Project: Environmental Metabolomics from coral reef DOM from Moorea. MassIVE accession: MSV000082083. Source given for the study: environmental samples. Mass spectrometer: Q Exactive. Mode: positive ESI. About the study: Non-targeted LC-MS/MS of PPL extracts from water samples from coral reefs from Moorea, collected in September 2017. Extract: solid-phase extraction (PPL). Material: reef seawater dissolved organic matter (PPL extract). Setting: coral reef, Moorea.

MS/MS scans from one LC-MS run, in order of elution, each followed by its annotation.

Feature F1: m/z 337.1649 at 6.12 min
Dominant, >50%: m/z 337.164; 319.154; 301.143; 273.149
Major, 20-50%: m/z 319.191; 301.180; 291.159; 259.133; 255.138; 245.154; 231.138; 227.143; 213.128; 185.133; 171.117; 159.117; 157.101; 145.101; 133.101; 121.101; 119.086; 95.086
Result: The ion is C18H25O6+. (p = 1.00).
Annotated peaks: m/z 95.086 C7H11+; m/z 119.086 C9H11+; m/z 121.101 C9H13+; m/z 133.101 C10H13+; m/z 145.101 C11H13+; m/z 157.101 C12H13+; m/z 159.117 C12H15+; m/z 171.117 C13H15+; m/z 185.133 C14H17+; m/z 213.128 C15H17O+; m/z 227.143 C16H19O+; m/z 231.138 C15H19O2+; m/z 245.154 C16H21O2+; m/z 255.138 C17H19O2+; m/z 259.133 C16H19O3+; m/z 273.149 C17H21O3+; m/z 291.159 C17H23O4+; m/z 301.143 C18H21O4+; m/z 319.154 C18H23O5+; m/z 337.164 C18H25O6+ precursor

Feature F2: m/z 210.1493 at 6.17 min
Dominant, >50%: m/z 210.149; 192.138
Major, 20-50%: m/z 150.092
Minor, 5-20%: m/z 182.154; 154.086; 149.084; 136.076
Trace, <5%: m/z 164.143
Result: Likely formula C12H19NO2 ([M+H]+, ion C12H20NO2+). (p = 0.97).
Annotated peaks: m/z 136.076 C8H10NO+; m/z 150.092 C9H12NO+; m/z 154.086 C8H12NO2+; m/z 164.143 C11H18N+; m/z 182.154 C11H20NO+; m/z 192.138 C12H18NO+; m/z 210.149 C12H20NO2+ precursor

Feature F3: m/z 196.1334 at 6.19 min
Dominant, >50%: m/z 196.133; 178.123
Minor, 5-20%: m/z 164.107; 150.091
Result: The ion is C11H18NO2+. (p = 1.00).
Annotated peaks: m/z 150.091 C9H12NO+; m/z 164.107 C10H14NO+; m/z 178.123 C11H16NO+; m/z 196.133 C11H18NO2+ precursor

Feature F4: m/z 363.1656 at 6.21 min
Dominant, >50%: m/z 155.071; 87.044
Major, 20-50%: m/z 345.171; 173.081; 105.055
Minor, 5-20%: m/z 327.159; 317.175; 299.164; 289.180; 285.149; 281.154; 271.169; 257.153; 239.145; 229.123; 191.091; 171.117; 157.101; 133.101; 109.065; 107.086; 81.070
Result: Likely formula C16H26O9 ([M+H]+, ion C16H27O9+). Likely class: Carboxylic acids and derivatives. (p = 0.97).
Annotated peaks: m/z 81.070 C6H9+; m/z 87.044 C4H7O2+; m/z 105.055 C4H9O3+; m/z 107.086 C8H11+; m/z 109.065 C7H9O+; m/z 133.101 C10H13+; m/z 155.071 C8H11O3+; m/z 157.101 C12H13+; m/z 171.117 C13H15+; m/z 173.081 C8H13O4+; m/z 191.091 C8H15O5+; m/z 229.123 C15H17O2+
Ranked candidates for C16H26O9 [M+H]+: 0.50 CC(O)CC(=O)OC(C)CC(=O)OC(C)CC(=O)OC(C)CC(=O)O; 0.50 something else

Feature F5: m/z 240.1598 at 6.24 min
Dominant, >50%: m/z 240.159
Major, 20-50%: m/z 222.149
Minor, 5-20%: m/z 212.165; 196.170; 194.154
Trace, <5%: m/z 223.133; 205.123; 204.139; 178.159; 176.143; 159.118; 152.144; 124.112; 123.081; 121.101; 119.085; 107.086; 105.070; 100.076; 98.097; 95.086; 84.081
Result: The ion is C13H22NO3+. (p = 1.00).
Annotated peaks: m/z 84.081 C5H10N+; m/z 95.086 C7H11+; m/z 98.097 C6H12N+; m/z 100.076 C5H10NO+; m/z 105.070 C8H9+; m/z 107.086 C8H11+; m/z 119.085 C9H11+; m/z 121.101 C9H13+; m/z 123.081 C8H11O+; m/z 124.112 C8H14N+; m/z 152.144 C10H18N+; m/z 159.118 C12H15+; m/z 176.143 C12H18N+; m/z 178.159 C12H20N+; m/z 194.154 C12H20NO+; m/z 196.170 C12H22NO+; m/z 204.139 C13H18NO+; m/z 205.123 C13H17O2+; m/z 212.165 C12H22NO2+; m/z 222.149 C13H20NO2+; m/z 223.133 C13H19O3+; m/z 240.159 C13H22NO3+ precursor

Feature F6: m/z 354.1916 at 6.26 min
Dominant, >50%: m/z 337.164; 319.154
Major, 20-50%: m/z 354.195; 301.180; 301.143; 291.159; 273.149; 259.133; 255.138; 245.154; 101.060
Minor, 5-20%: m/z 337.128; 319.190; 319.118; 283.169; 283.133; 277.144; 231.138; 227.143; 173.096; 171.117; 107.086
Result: The ion is C18H28NO6+. (p = 1.00).
Annotated peaks: m/z 101.060 C5H9O2+; m/z 107.086 C8H11+; m/z 171.117 C13H15+; m/z 173.096 C12H13O+; m/z 227.143 C16H19O+; m/z 231.138 C15H19O2+; m/z 245.154 C16H21O2+; m/z 255.138 C17H19O2+; m/z 259.133 C16H19O3+; m/z 273.149 C17H21O3+; m/z 277.144 C16H21O4+; m/z 283.133 C18H19O3+; m/z 291.159 C17H23O4+; m/z 301.143 C18H21O4+; m/z 319.154 C18H23O5+; m/z 337.164 C18H25O6+; m/z 354.195 C18H28NO6+ precursor

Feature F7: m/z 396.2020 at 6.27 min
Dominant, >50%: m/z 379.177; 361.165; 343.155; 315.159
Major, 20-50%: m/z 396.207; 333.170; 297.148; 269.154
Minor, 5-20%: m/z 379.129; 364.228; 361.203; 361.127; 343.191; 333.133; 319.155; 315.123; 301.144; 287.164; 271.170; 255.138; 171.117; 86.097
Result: Likely formula C20H26O7 ([M+NH4]+, ion C20H30NO7+). (p = 0.95).
Annotated peaks: m/z 171.117 C13H15+; m/z 255.138 C17H19O2+; m/z 269.154 C18H21O2+; m/z 271.170 C18H23O2+; m/z 287.164 C18H23O3+; m/z 297.148 C19H21O3+; m/z 301.144 C18H21O4+; m/z 315.123 C18H19O5+; m/z 315.159 C19H23O4+; m/z 319.155 C18H23O5+; m/z 333.133 C18H21O6+; m/z 333.170 C19H25O5+; m/z 343.155 C20H23O5+; m/z 361.165 C20H25O6+

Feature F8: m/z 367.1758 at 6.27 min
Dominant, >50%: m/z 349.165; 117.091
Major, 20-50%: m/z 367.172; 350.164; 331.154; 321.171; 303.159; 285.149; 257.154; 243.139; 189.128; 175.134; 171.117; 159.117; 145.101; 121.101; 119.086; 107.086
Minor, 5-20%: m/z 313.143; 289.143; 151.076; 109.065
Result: The ion is C19H27O7+. (p = 1.00).
Annotated peaks: m/z 107.086 C8H11+; m/z 109.065 C7H9O+; m/z 117.091 C6H13O2+; m/z 119.086 C9H11+; m/z 121.101 C9H13+; m/z 145.101 C11H13+; m/z 151.076 C9H11O2+; m/z 159.117 C12H15+; m/z 171.117 C13H15+; m/z 175.134 C9H19O3+; m/z 189.128 C13H17O+; m/z 243.139 C16H19O2+; m/z 257.154 C17H21O2+; m/z 285.149 C18H21O3+; m/z 289.143 C17H21O4+; m/z 303.159 C18H23O4+; m/z 313.143 C19H21O4+; m/z 321.171 C18H25O5+; m/z 331.154 C19H23O5+; m/z 349.165 C19H25O6+; m/z 367.172 C19H27O7+ precursor

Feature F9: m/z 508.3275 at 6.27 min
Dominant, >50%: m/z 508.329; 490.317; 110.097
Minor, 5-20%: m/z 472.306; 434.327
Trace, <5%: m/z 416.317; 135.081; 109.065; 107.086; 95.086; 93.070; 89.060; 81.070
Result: The ion is C28H46NO7+. (p = 1.00).
Annotated peaks: m/z 81.070 C6H9+; m/z 93.070 C7H9+; m/z 95.086 C7H11+; m/z 107.086 C8H11+; m/z 109.065 C7H9O+; m/z 110.097 C7H12N+; m/z 135.081 C9H11O+; m/z 416.317 C26H42NO3+; m/z 434.327 C26H44NO4+; m/z 472.306 C28H42NO5+; m/z 490.317 C28H44NO6+; m/z 508.329 C28H46NO7+ precursor

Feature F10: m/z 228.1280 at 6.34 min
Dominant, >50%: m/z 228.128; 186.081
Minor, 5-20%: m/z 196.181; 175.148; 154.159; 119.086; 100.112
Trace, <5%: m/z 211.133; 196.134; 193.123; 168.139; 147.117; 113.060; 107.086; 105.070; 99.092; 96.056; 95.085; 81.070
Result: Ametryn, CCNc1nc(NC(C)C)nc(SC)n1; C9H17N5S, [M+H]+. No standard was run. Likely class: Triazines. (p = 0.97).
Annotated peaks: m/z 81.070 C6H9+; m/z 96.056 C4H6N3+; m/z 99.092 C5H11N2+; m/z 100.112 C6H14N+; m/z 186.081 C6H12N5S+; m/z 228.128 C9H18N5S+ precursor
Ranked candidates for C9H17N5S [M+H]+: 0.97 Ametryn, CCNc1nc(NC(C)C)nc(SC)n1; 0.03 something else

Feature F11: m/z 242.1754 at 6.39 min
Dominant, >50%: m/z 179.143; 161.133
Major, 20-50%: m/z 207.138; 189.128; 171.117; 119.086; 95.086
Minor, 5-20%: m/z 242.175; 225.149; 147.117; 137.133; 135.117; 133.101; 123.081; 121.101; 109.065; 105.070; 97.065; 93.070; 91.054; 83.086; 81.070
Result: The ion is C13H24NO3+. (p = 0.99).
Annotated peaks: m/z 81.070 C6H9+; m/z 83.086 C6H11+; m/z 91.054 C7H7+; m/z 93.070 C7H9+; m/z 95.086 C7H11+; m/z 97.065 C6H9O+; m/z 105.070 C8H9+; m/z 109.065 C7H9O+; m/z 119.086 C9H11+; m/z 121.101 C9H13+; m/z 123.081 C8H11O+; m/z 133.101 C10H13+; m/z 135.117 C10H15+; m/z 137.133 C10H17+; m/z 147.117 C11H15+; m/z 161.133 C12H17+; m/z 171.117 C13H15+; m/z 179.143 C12H19O+; m/z 189.128 C13H17O+; m/z 207.138 C13H19O2+; m/z 225.149 C13H21O3+; m/z 242.175 C13H24NO3+ precursor

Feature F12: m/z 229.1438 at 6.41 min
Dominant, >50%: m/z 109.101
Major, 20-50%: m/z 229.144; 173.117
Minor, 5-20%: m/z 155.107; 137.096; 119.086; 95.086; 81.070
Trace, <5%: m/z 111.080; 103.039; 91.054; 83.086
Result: The ion is C12H21O4+. (p = 1.00).
Annotated peaks: m/z 81.070 C6H9+; m/z 83.086 C6H11+; m/z 91.054 C7H7+; m/z 95.086 C7H11+; m/z 103.039 C4H7O3+; m/z 109.101 C8H13+; m/z 111.080 C7H11O+; m/z 119.086 C9H11+; m/z 137.096 C9H13O+; m/z 155.107 C9H15O2+; m/z 173.117 C9H17O3+; m/z 229.144 C12H21O4+ precursor

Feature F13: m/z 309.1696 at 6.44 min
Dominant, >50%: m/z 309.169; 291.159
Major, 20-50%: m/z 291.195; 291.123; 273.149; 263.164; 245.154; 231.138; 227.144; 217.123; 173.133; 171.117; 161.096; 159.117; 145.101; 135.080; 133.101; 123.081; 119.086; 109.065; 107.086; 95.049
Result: Likely formula C17H24O5 ([M+H]+, ion C17H25O5+). (p = 0.86).
Annotated peaks: m/z 95.049 C6H7O+; m/z 107.086 C8H11+; m/z 109.065 C7H9O+; m/z 119.086 C9H11+; m/z 123.081 C8H11O+; m/z 133.101 C10H13+; m/z 135.080 C9H11O+; m/z 145.101 C11H13+; m/z 159.117 C12H15+; m/z 161.096 C11H13O+; m/z 171.117 C13H15+; m/z 173.133 C13H17+; m/z 217.123 C14H17O2+; m/z 227.144 C16H19O+; m/z 231.138 C15H19O2+; m/z 245.154 C16H21O2+; m/z 263.164 C16H23O3+; m/z 273.149 C17H21O3+; m/z 291.159 C17H23O4+; m/z 309.169 C17H25O5+ precursor

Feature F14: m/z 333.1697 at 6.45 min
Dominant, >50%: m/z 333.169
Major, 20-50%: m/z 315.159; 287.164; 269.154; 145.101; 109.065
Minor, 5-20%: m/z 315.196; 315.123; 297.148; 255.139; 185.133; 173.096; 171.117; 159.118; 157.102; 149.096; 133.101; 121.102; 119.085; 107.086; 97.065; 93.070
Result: The ion is C19H25O5+. (p = 1.00).
Annotated peaks: m/z 93.070 C7H9+; m/z 97.065 C6H9O+; m/z 107.086 C8H11+; m/z 109.065 C7H9O+; m/z 119.085 C9H11+; m/z 121.102 C9H13+; m/z 133.101 C10H13+; m/z 145.101 C11H13+; m/z 149.096 C10H13O+; m/z 157.102 C12H13+; m/z 159.118 C12H15+; m/z 171.117 C13H15+; m/z 173.096 C12H13O+; m/z 185.133 C14H17+; m/z 255.139 C17H19O2+; m/z 269.154 C18H21O2+; m/z 287.164 C18H23O3+; m/z 297.148 C19H21O3+; m/z 315.159 C19H23O4+; m/z 333.169 C19H25O5+ precursor

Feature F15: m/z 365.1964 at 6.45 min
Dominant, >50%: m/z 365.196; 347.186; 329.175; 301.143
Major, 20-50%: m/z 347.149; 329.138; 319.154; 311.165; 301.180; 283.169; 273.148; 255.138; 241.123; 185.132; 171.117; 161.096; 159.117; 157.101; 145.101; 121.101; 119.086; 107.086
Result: Likely formula C20H28O6 ([M+H]+, ion C20H29O6+). (p = 0.91).
Annotated peaks: m/z 107.086 C8H11+; m/z 119.086 C9H11+; m/z 121.101 C9H13+; m/z 145.101 C11H13+; m/z 157.101 C12H13+; m/z 159.117 C12H15+; m/z 161.096 C11H13O+; m/z 171.117 C13H15+; m/z 185.132 C14H17+; m/z 255.138 C17H19O2+; m/z 273.148 C17H21O3+; m/z 283.169 C19H23O2+; m/z 301.143 C18H21O4+; m/z 301.180 C19H25O3+; m/z 311.165 C20H23O3+; m/z 319.154 C18H23O5+; m/z 329.175 C20H25O4+; m/z 347.186 C20H27O5+; m/z 365.196 C20H29O6+ precursor
Ranked candidates for C20H28O6 [M+H]+: 0.19 Amarolide, CC1CC(O)C(=O)C2(C)C1CC1OC(=O)CC3C(C)C(=O)C(O)C2C13C; 0.81 something else

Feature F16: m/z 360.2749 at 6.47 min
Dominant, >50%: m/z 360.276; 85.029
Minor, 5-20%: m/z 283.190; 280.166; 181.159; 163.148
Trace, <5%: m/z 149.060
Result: Lipid: CAR 12:0;O (C19H37NO5, [M+H]+). The places of the oxygens and of any double bond are not determined.
Annotated peaks: m/z 85.029 C4H5O2+; m/z 149.060 C9H9O2+; m/z 163.148 C12H19+; m/z 181.159 C12H21O+; m/z 283.190 C16H27O4+; m/z 360.276 C19H38NO5+ precursor

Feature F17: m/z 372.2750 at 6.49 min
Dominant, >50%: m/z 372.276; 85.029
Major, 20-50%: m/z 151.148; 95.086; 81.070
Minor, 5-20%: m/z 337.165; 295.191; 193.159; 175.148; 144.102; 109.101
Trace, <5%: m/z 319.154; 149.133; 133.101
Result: Lipid: CAR 13:1;O (C20H37NO5, [M+H]+).
Annotated peaks: m/z 81.070 C6H9+; m/z 85.029 C4H5O2+; m/z 95.086 C7H11+; m/z 109.101 C8H13+; m/z 133.101 C10H13+; m/z 144.102 C7H14NO2+; m/z 149.133 C11H17+; m/z 151.148 C11H19+; m/z 175.148 C13H19+; m/z 193.159 C13H21O+; m/z 295.191 C17H27O4+; m/z 372.276 C20H38NO5+ precursor

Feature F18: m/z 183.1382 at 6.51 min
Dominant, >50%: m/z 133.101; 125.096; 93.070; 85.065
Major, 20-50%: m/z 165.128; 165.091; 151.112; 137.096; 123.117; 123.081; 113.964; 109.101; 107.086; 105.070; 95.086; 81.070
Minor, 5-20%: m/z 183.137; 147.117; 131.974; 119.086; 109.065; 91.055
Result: The ion is C11H19O2+. (p = 1.00).
Annotated peaks: m/z 81.070 C6H9+; m/z 85.065 C5H9O+; m/z 91.055 C7H7+; m/z 93.070 C7H9+; m/z 95.086 C7H11+; m/z 105.070 C8H9+; m/z 107.086 C8H11+; m/z 109.065 C7H9O+; m/z 109.101 C8H13+; m/z 119.086 C9H11+; m/z 123.081 C8H11O+; m/z 123.117 C9H15+; m/z 125.096 C8H13O+; m/z 133.101 C10H13+; m/z 137.096 C9H13O+; m/z 147.117 C11H15+; m/z 151.112 C10H15O+; m/z 165.128 C11H17O+; m/z 183.137 C11H19O2+ precursor

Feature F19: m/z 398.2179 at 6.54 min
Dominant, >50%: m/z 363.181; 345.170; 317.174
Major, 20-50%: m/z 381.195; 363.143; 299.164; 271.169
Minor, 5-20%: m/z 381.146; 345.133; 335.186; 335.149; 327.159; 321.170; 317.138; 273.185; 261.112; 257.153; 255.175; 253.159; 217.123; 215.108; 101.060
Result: Likely formula C20H28O7 ([M+NH4]+, ion C20H32NO7+). (p = 0.99).
Annotated peaks: m/z 101.060 C5H9O2+; m/z 215.108 C14H15O2+; m/z 217.123 C14H17O2+; m/z 253.159 C18H21O+; m/z 255.175 C18H23O+; m/z 257.153 C17H21O2+; m/z 271.169 C18H23O2+; m/z 273.185 C18H25O2+; m/z 299.164 C19H23O3+; m/z 317.138 C18H21O5+; m/z 317.174 C19H25O4+; m/z 321.170 C18H25O5+; m/z 327.159 C20H23O4+; m/z 335.149 C18H23O6+; m/z 335.186 C19H27O5+; m/z 345.170 C20H25O5+; m/z 363.181 C20H27O6+

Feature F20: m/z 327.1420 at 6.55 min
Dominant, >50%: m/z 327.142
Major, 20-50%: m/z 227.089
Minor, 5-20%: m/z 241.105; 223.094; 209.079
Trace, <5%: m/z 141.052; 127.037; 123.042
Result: Likely formula C14H24O7 ([M+Na]+, ion C14H24NaO7+). (p = 0.99).
Annotated peaks: m/z 123.042 C5H8NaO2+; m/z 127.037 C4H8NaO3+; m/z 141.052 C5H10NaO3+; m/z 209.079 C9H14NaO4+; m/z 223.094 C10H16NaO4+; m/z 227.089 C9H16NaO5+; m/z 241.105 C10H18NaO5+; m/z 327.142 C14H24NaO7+ precursor
